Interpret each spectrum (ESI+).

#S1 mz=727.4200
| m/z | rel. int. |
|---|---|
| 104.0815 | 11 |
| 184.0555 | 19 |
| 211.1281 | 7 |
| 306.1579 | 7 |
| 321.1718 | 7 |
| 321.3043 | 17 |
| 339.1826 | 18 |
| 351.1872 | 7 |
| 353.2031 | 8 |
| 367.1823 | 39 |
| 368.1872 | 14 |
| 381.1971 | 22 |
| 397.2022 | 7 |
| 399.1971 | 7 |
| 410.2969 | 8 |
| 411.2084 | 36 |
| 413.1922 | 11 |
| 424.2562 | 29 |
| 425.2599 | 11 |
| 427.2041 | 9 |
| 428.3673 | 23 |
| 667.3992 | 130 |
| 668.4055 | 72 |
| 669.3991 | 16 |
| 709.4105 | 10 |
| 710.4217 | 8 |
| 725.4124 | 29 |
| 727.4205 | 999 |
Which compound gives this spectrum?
Level 4: C39H51FN10O3 | [M+H]+. tR 7.1 min.
Assigned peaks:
- 104.0815: C3H10N3O+
- 184.0555: C12H7FN+
- 306.1579: C12H17FN9+
- 351.1872: C22H24FN2O+
- 353.2031: C22H26FN2O+
- 367.1823: C22H24FN2O2+
- 399.1971: C25H24FN4+
- 410.2969: C26H37FN3+
- 411.2084: C24H28FN2O3+
- 413.1922: C28H26FO2+
- 424.2562: C21H30N9O+
- 428.3673: C29H47FN+
- 667.3992: C37H48FN10O+
- 668.4055: C37H50N9O3+
- 669.3991: C36H49N10O3+
- 709.4105: C39H50FN10O2+
- 727.4205: precursor

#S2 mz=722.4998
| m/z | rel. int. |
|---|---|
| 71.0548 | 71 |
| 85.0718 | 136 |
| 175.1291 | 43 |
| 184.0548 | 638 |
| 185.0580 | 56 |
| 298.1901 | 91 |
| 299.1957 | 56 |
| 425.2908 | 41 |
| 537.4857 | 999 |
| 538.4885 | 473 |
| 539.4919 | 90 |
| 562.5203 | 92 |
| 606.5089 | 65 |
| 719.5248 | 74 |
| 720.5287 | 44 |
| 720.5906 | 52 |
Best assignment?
PS 31:0, C37H72NO10P, [M+H]+; phosphatidylserine by its class-specific fragments. tR 8.6 min.
Assigned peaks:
- 425.2908: C24H41O6+
- 562.5203: C36H68NO3+

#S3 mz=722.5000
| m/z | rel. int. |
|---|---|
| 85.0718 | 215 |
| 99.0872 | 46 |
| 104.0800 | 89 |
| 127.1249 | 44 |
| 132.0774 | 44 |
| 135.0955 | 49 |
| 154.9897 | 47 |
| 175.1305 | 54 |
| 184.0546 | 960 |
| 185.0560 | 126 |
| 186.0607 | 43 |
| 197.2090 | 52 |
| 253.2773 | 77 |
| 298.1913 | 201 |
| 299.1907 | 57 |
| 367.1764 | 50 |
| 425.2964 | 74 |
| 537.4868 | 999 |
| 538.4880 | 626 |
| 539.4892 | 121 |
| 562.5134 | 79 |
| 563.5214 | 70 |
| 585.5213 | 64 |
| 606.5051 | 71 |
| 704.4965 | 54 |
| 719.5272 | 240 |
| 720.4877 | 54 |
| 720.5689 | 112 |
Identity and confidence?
[M+H]+ of PS 31:0, C37H72NO10P (rule-based lipid annotation). tR 8.6 min.
Assigned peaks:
- 154.9897: C6H4O3P+
- 367.1764: C19H27O7+
- 537.4868: C34H65O4+

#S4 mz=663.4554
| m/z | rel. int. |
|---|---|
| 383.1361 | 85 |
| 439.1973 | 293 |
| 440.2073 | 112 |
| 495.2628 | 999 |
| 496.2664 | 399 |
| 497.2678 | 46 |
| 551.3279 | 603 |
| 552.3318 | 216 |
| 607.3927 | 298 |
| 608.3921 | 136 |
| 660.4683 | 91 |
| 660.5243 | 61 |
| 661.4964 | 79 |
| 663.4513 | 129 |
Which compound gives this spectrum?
Level 2: Tris(2,4-di-tert-butylphenyl)phosphate | C42H63O4P | [M+H]+ | CC(C)(C)c1ccc(OP(=O)(Oc2ccc(C(C)(C)C)cc2C(C)(C)C)Oc2ccc(C(C)(C)C)cc2C(C)(C)C)c(C(C)(C)C)c1. Belongs to Organic phosphoric acids and derivatives. tR 11.1 min.
Assigned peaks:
- 551.3279: C34H48O4P+
- 607.3927: C38H56O4P+
- 663.4513: precursor

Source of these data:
Species: Sarcophyton glaucum
MS platform: maXis
Method: C18 reverse phase, ESI positive, maXis
Material: soft coral, dried
Setting: marine, 5-30 m depth
Extract: dichloromethane-methanol (1:1)
Study: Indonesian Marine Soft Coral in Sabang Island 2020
Tags: Diterpenoid, Cembrane, Sabang Island
Accession: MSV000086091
